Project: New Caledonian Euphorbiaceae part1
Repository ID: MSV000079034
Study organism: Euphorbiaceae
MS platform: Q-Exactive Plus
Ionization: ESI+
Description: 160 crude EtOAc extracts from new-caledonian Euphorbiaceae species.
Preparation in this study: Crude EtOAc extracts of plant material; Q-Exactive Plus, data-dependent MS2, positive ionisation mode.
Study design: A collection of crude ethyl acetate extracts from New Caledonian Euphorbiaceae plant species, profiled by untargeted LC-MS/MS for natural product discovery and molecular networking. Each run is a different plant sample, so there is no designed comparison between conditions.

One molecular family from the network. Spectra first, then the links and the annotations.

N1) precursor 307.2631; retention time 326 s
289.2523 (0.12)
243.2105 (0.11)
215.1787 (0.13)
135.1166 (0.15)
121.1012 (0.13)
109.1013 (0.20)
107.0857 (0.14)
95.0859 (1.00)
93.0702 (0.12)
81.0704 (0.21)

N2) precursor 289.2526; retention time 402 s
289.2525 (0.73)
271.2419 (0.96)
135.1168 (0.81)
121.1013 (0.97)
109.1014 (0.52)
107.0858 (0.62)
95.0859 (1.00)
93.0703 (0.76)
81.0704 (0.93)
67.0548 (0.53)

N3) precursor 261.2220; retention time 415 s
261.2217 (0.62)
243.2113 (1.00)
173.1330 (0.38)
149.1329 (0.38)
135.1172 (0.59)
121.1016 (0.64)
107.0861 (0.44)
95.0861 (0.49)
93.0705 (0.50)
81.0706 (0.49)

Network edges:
N2 - N3: 28.0306 (+C2H4)
N1 - N2: 18.0104 (+H2O)

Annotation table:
N2: FA 20:3, C20H34O2, [M+H-H2O]+ (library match).
N3: Lipid FA 18:3 (C18H30O2, [M+H-H2O]+), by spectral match. Class: fatty acid.
N1: Peaks explained: 109.1013 C8H13+, 107.0857 C8H11+, 95.0859 C7H11+, 81.0704 C6H9+. C20H34O2, [M+H]+: FA 18:3 ethyl ester or an isomer (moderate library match). (fatty acid ester)
